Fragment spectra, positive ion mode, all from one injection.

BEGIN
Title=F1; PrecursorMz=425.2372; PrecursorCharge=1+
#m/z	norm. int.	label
52.9422	3.50
70.0659	4.38	C4H8N+
86.0970	7.83	C5H12N+
152.0315	5.17	C5H7NNaO3+
156.1449	3.74
268.1264	13.07	C10H19N3NaO4+
294.1432	8.95	C12H21N3NaO4+
312.1528	71.24	C12H23N3NaO5+
313.1552	5.90
381.2110	4.04	C16H30N4NaO5+
393.0508	4.41
425.2384	100.00	C18H34N4NaO6+ (precursor)
END
Ion C18H34N4NaO6+, likely [M+Na]+ of C18H34N4O6; structure open. tR 153 s.

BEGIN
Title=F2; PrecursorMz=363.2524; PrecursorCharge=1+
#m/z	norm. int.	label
81.0704	15.65	C6H9+
93.0703	6.54	C7H9+
95.0862	7.50	C7H11+
105.0702	7.71	C8H9+
107.0859	9.81	C8H11+
109.1017	7.71	C8H13+
119.0858	8.62	C9H11+
121.1016	10.37	C9H13+
131.0858	7.31	C10H11+
133.1013	10.72	C10H13+
135.1172	10.31	C10H15+
143.0855	4.37	C11H11+
145.1009	14.07	C11H13+
147.1169	14.21	C11H15+
157.1010	5.35	C12H13+
159.1168	26.98	C12H15+
161.1323	14.61	C12H17+
171.1170	7.05	C13H15+
173.1326	12.41	C13H17+
175.1484	4.60	C13H19+
185.1325	10.36	C14H17+
187.1482	6.03	C14H19+
199.1477	7.21	C15H19+
213.1638	4.53	C16H21+
251.1790	7.71
253.1950	59.18
254.1997	6.98
271.2056	17.36
281.2261	17.35	C21H29+
291.2111	5.60	C22H27+
299.2367	14.66
309.2210	18.84	C22H29O+
327.2318	100.00	C22H31O2+
328.2352	13.77
345.2415	20.37
363.2556	6.05	C22H35O4+ (precursor)
END
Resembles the [M+H-H2O]+ spectrum of Muricholic acid (CC(CCC(=O)O)C1CCC2C3C(O)C(O)C4CC(O)CCC4(C)C3CCC12C, m/z 391.2843); the precursor differs by -C2H4. Ion formula C22H35O4+. The scaffold is a hypothesis. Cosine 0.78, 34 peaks. tR 241 s.

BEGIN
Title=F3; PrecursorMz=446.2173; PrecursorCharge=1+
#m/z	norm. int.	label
67.0550	2.24
69.0706	2.96
81.0705	6.47	C6H9+
88.0399	7.17	C3H6NO2+
93.0704	4.70	C7H9+
95.0862	7.37	C7H11+
99.0805	2.23
105.0705	2.39
107.0857	4.69	C8H11+
109.1015	3.36
116.0345	3.22
119.0856	3.64
121.1014	4.02	C9H13+
131.0857	21.45	C10H11+
133.1013	17.57	C10H13+
134.0450	31.64	C4H8NO4+
134.1046	2.01
135.1172	3.13
143.0856	2.40
145.1014	5.20	C11H13+
147.1170	4.82	C11H15+
157.1014	11.04	C12H13+
159.1169	3.75
171.1170	3.50
183.1159	3.29
185.1326	2.69
211.1478	2.14
239.1802	10.96	C18H23+
285.1848	100.00	C19H25O2+
286.1874	9.27
318.1329	12.95	C17H20NO5+
400.2108	10.57
427.2442	5.67
428.2463	3.45
429.3005	3.11
END
Ion C24H32NO7+, likely [M+H]+ of C24H31NO7; structure open. tR 271 s.

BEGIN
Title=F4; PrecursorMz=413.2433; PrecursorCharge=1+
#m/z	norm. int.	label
107.0496	16.77	C7H7O+
122.0967	18.87	C8H12N+
126.0914	4.06	C7H12NO+
164.1070	9.96	C10H14NO+
180.1020	2.67
182.1177	100.00	C10H16NO2+
183.1208	5.24
247.1805	22.79	C15H23N2O+
248.1836	2.24
288.1582	2.89
289.1913	8.03	C17H25N2O2+
307.2016	46.85	C17H27N2O3+
308.2048	4.25
413.2463	11.98	C24H33N2O4+ (precursor)
END
Tentative composition C24H33N2O4+. tR 187 s.

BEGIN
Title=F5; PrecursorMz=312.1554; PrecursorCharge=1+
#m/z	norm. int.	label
70.0660	3.79
72.0815	96.88	C4H10N+
101.0236	12.52	C4H5O3+
113.0712	45.26	C5H9N2O+
154.0858	12.68	C8H12NO2+
172.0967	100.00	C8H14NO3+
200.0914	30.62	C9H14NO4+
312.1524	12.82	C14H22N3O5+ (precursor)
END
Ion C14H22N3O5+, likely [M+H]+ of C14H21N3O5; structure open. tR 40 s.

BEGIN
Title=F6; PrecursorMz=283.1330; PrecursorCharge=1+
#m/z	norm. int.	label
67.0549	3.74
81.0705	4.80
82.0524	3.66
85.0654	3.92
93.0705	4.54
95.0499	5.05
95.0863	5.53
107.0496	100.00	C7H7O+
107.0859	7.60
109.1017	4.51
121.0651	25.88	C8H9O+
123.0443	6.14
128.0704	3.92
131.0853	4.30	C10H11+
133.0650	15.36	C9H9O+
145.0648	34.33	C10H9O+
146.0681	5.21
157.0645	7.02	C11H9O+
161.0964	7.32	C11H13O+
171.0807	13.60	C12H11O+
187.1485	5.22
189.0905	5.56
197.1342	4.50
210.0663	4.27
223.0749	7.18
237.0916	13.44
247.1705	7.24
250.0991	5.63
265.1225	44.92	C18H17O2+
265.1525	7.28
266.1266	5.10
END
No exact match. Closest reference: Enterodiol, OCC(Cc1cccc(O)c1)C(CO)Cc1cccc(O)c1 ([M+H-H2O]+ 285.1485), shifted by -2.0157 (-H2). Ion formula C18H19O3+. Treat the relationship as a lead only. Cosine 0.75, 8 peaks. tR 188 s.

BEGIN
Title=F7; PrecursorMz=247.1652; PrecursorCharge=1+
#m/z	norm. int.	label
53.0006	5.04
56.0135	4.77	C2H2NO+
58.0844	4.47
69.0706	8.35	C5H9+
74.0610	5.48	C3H8NO+
86.0970	100.00	C5H12N+
116.0714	8.58	C5H10NO2+
134.0814	45.17	C5H12NO3+
171.7854	6.26
181.8882	6.06
END
Ion C11H23N2O4+, likely [M+H]+ of C11H22N2O4; structure open. Class: Carboxylic acids and derivatives. tR 48 s.
Candidates for C11H22N2O4 [M+H]+, with the chance of each: CCC(C)C(N)C(=O)NC(C(=O)OC)C(C)O (in silico) 0.10; something else 0.90

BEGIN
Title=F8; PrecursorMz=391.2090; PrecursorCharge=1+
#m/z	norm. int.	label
53.0778	1.78
53.9287	2.03
59.9641	1.82
71.0861	3.16	C5H11+
81.0704	3.58	C6H9+
98.9383	2.07
107.0855	2.69	C8H11+
119.0856	3.06	C9H11+
121.1017	3.30	C9H13+
133.1017	3.06	C10H13+
149.0231	8.76	C8H5O3+
329.2082	2.55	C19H30NaO3+
354.2539	4.05
355.1879	4.01
372.2640	3.06
373.1998	19.45	C20H30NaO5+
374.1985	2.82
391.2097	100.00	C20H32NaO6+ (precursor)
END
Ion formula C20H32NaO6+; adduct and structure open. tR 222 s.

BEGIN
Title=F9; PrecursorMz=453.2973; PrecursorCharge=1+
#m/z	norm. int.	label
81.0705	3.76
87.9690	3.09
95.0858	5.88	C7H11+
109.0649	3.15
109.1010	3.48
119.0854	5.20	C9H11+
121.1013	3.69
145.1005	4.50	C11H13+
147.1171	3.72
157.1005	3.01
225.9146	3.09
258.2216	3.00
367.2153	4.13
391.8750	3.46
402.2278	3.08
413.2661	99.56	C24H38NaO4+
427.9927	3.31
453.2960	100.00	C27H42NaO4+ (precursor)
END
Ion formula C27H42NaO4+; adduct and structure open. Another ion of the same compound would help confirm this. tR 326 s.

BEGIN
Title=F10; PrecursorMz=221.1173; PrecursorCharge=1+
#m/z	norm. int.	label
55.0186	9.39
67.0550	21.39	C5H7+
69.0708	12.43	C5H9+
79.0550	14.38	C6H7+
81.0702	18.84	C6H9+
91.0546	18.13	C7H7+
93.0704	29.15	C7H9+
95.0494	14.03	C6H7O+
95.0859	11.53	C7H11+
97.0650	9.92	C6H9O+
105.0704	34.18	C8H9+
107.0493	15.72	C7H7O+
107.0857	19.08	C8H11+
109.0652	18.59	C7H9O+
109.1012	10.82
119.0860	42.46	C9H11+
123.0802	14.27	C8H11O+
129.0700	12.24	C10H9+
131.0862	8.98	C10H11+
133.1011	37.50	C10H13+
147.0806	16.38	C10H11O+
147.1172	13.22	C11H15+
157.1012	15.61	C12H13+
159.1166	9.75	C12H15+
161.0961	61.87	C11H13O+
161.1324	47.53
165.0910	11.95
175.0763	12.41
175.1123	30.40	C12H15O+
175.1478	30.74
185.0967	12.19
185.1319	14.07
193.1582	13.83
203.1062	19.93
203.1429	20.96
221.1167	100.00	C13H17O3+ (precursor)
END
Level 3: related to the [M+H]+ ion of Eremofortin B, CC(C)=C1CC2(C)C(=CC1=O)C1OC1C(O)C2C, with -C2H4 (-28.0313 Da). Formula C13H16O3, [M+H]+. The scaffold is a hypothesis. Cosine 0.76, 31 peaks. tR 202 s.

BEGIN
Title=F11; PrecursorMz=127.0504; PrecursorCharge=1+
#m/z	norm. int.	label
53.0394	3.51	C4H5+
54.0345	1.36	C3H4N+
55.0188	0.99
55.0550	1.79	C4H7+
56.0503	2.59	C3H6N+
56.9655	1.74
57.0343	1.54	C3H5O+
57.9357	1.09
67.9356	1.59
69.0342	4.66	C4H5O+
71.0498	3.15	C4H7O+
81.0341	11.14
81.0704	2.66
82.0291	2.18	C4H4NO+
82.0657	12.48
83.0498	1.09
84.0450	10.15	C4H6NO+
84.0813	0.97
84.9602	3.11
85.0291	2.47	C4H5O2+
96.0445	2.25
97.0287	2.20
98.0602	1.38
99.0445	3.81
100.0246	1.60
100.0760	1.49
102.9707	1.20
103.9568	0.92
105.0035	1.72
109.0050	1.12
109.0288	9.28
109.0398	6.13	C5H5N2O+
109.0761	3.52
110.0240	28.69	C5H4NO2+
116.9724	0.97
127.0503	100.00	C5H7N2O2+ (precursor)
END
Ion C5H7N2O2+, likely [M+H]+ of C5H6N2O2; structure open. tR 30 s.
Candidates for C5H6N2O2 [M+H]+, with the chance of each: Thymine, Cc1cnc(O)nc1O 0.35; something else 0.65

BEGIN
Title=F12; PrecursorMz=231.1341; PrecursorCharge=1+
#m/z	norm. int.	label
56.0503	4.56	C3H6N+
61.0404	5.00
67.0549	5.00	C5H7+
69.0706	10.88	C5H9+
70.0658	19.60	C4H8N+
72.0815	7.65	C4H10N+
84.0451	8.36	C4H6NO+
84.0813	17.77	C5H10N+
85.0402	100.00	C3H5N2O+
86.0968	4.43	C5H12N+
93.0703	10.08	C7H9+
95.0496	4.87	C6H7O+
97.0290	25.68	C5H5O2+
99.0557	38.99	C4H7N2O+
100.0761	64.60	C5H10NO+
107.0859	7.30	C8H11+
109.0650	4.62	C7H9O+
111.0807	5.55	C7H11O+
114.0665	7.24
114.0917	8.53	C6H12NO+
116.0707	9.92	C5H10NO2+
127.0327	8.03
128.1069	14.37	C7H14NO+
129.0912	8.67	C7H13O2+
129.1025	5.81	C6H13N2O+
130.0866	4.56	C6H12NO2+
135.0807	8.76	C9H11O+
142.1226	7.40	C8H16NO+
152.1071	10.22	C9H14NO+
153.0911	43.46	C9H13O2+
171.1493	6.48
172.0968	8.86	C8H14NO3+
195.1129	20.62	C10H15N2O2+
213.1227	16.93
214.1076	6.99	C10H16NO4+
231.1324	27.47	C10H19N2O4+ (precursor)
END
Ion C10H19N2O4+, likely [M+H]+ of C10H18N2O4; structure open. tR 26 s.

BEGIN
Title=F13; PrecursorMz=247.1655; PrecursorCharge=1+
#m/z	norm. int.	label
56.0075	2.16
56.0503	8.19	C3H6N+
58.0660	5.22	C3H8N+
70.0658	5.57	C4H8N+
74.0607	57.71	C3H8NO+
76.0397	2.62
84.0450	7.74	C4H6NO+
84.0812	4.06	C5H10N+
86.0970	70.85	C5H12N+
87.1003	7.12
95.0854	2.61
101.0712	3.80
109.1014	2.97
124.0869	3.63
142.1226	6.13	C8H16NO+
146.1176	100.00	C7H16NO2+
169.1335	3.40
187.1444	21.89	C9H19N2O2+
188.1276	3.57
215.1381	3.94
229.1550	5.54	C11H21N2O3+
247.1663	12.04	C11H23N2O4+ (precursor)
END
Ion C11H23N2O4+, likely [M+H]+ of C11H22N2O4; structure open. Class: Carboxylic acids and derivatives. tR 129 s.
Candidates for C11H22N2O4 [M+H]+, with the chance of each: COC(=O)C(CC(C)C)NC(=O)C(N)C(C)O (in silico) 0.10; CCC(C)C(NC(=O)C(N)C(C)O)C(=O)OC (in silico) 0.03; something else 0.87

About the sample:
Organism or sample type: Rattus norvegicus
Mass spectrometer: Q Exactive
Sample metadata: method: C18 reverse phase, positive mode, Q Exactive; strain: Sprague Dawley; time: time point 2; treatment: prebiotic diet (GOS and polydextrose); material: feces; extract: methanol-water methanol-water (1:1); latitude and longitude as deposited: 42.06 N, 87.67 W
Dataset: ONR Primary - Stool and Plasma
Tags: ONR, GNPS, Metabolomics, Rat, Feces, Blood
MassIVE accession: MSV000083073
